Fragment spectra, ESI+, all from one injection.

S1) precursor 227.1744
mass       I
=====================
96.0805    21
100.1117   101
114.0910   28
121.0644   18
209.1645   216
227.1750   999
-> The ion is C12H23N2O2+. Confidence 0.99. It comes off at 19.2 min.
Peak assignments: 96.0805 = C6H10N+; 100.1117 = C6H14N+; 114.0910 = C6H12NO+; 121.0644 = C8H9O+; 209.1645 = C12H21N2O+ (H2O lost); 227.1750 = C12H23N2O2+ precursor

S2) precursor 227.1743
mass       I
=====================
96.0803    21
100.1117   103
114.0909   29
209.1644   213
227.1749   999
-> Likely formula C12H22N2O2 ([M+H]+, ion C12H23N2O2+). Confidence 0.93. It comes off at 19.5 min.
Structure candidates for C12H22N2O2 [M+H]+, most likely first: 0.41 1,8-diazacyclotetradeca-7,14-diene-7,14-diol, OC1=NCCCCCC(O)=NCCCCC1; 0.11 1,8-diazacyclotetradecane-2,7-dione, O=C1CCCCC(=O)NCCCCCCN1; 0.06 6-(3,4,5,6-tetrahydro-2H-azepin-7-ylamino)hexanoic acid, O=C(O)CCCCCNC1=NCCCCC1; 0.42 other
Peak assignments: 96.0803 = C6H10N+; 100.1117 = C6H14N+; 114.0909 = C6H12NO+; 209.1644 = C12H21N2O+ (H2O lost); 227.1749 = C12H23N2O2+ precursor

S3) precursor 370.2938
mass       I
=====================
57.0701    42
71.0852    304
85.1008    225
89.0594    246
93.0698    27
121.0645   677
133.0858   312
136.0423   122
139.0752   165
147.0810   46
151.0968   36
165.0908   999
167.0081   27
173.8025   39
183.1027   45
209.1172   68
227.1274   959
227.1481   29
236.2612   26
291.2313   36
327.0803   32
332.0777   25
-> Likely formula C21H36O4 ([M+NH4]+, ion C21H40NO4+). Confidence 0.97. It comes off at 19.3 min.
Structure candidates for C21H36O4 [M+NH4]+, most likely first: 0.29 CCCCCCC(C)(C)c1ccc(OCCOCCOCCO)cc1; 0.71 other
Peak assignments: 57.0701 = C4H9+; 71.0852 = C5H11+; 85.1008 = C6H13+; 121.0645 = C8H9O+; 139.0752 = C8H11O2+; 147.0810 = C10H11O+; 165.0908 = C10H13O2+; 227.1274 = C12H19O4+

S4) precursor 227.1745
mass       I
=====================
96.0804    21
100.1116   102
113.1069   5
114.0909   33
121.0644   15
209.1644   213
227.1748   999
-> The ion is C12H23N2O2+. Confidence 0.99. It comes off at 19.3 min.
Peak assignments: 96.0804 = C6H10N+; 100.1116 = C6H14N+; 114.0909 = C6H12NO+; 121.0644 = C8H9O+; 209.1644 = C12H21N2O+ (H2O lost); 227.1748 = C12H23N2O2+ precursor

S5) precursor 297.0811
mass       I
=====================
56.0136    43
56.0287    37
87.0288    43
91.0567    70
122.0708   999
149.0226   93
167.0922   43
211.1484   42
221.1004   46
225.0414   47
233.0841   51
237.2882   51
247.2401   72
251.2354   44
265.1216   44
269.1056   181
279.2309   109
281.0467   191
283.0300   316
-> Unknown. It comes off at 19.0 min.

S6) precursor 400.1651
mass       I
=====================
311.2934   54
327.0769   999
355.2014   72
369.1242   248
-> No annotation. It comes off at 19.5 min.

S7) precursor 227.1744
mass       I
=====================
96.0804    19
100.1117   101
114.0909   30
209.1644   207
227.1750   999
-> Likely formula C12H22N2O2 ([M+H]+, ion C12H23N2O2+). Confidence 0.93. It comes off at 19.0 min.
Structure candidates for C12H22N2O2 [M+H]+, most likely first: 0.41 1,8-diazacyclotetradeca-7,14-diene-7,14-diol, OC1=NCCCCCC(O)=NCCCCC1; 0.11 1,8-diazacyclotetradecane-2,7-dione, O=C1CCCCC(=O)NCCCCCCN1; 0.06 6-(3,4,5,6-tetrahydro-2H-azepin-7-ylamino)hexanoic acid, O=C(O)CCCCCNC1=NCCCCC1; 0.42 other
Peak assignments: 96.0804 = C6H10N+; 100.1117 = C6H14N+; 114.0909 = C6H12NO+; 209.1644 = C12H21N2O+ (H2O lost); 227.1750 = C12H23N2O2+ precursor

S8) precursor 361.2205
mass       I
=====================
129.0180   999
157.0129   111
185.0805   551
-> Neutral formula C18H32O7 ([M+H]+); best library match Tributyl citrate, SMILES CCCCOC(=O)CC(O)(CC(=O)OCCCC)C(=O)OCCCC. It comes off at 19.0 min.
Peak assignments: 129.0180 = C5H5O4+; 157.0129 = C6H5O5+; 185.0805 = C9H13O4+

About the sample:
Mass spectrometer: LTQ Orbitrap Elite
This injection: run type: blank
Project: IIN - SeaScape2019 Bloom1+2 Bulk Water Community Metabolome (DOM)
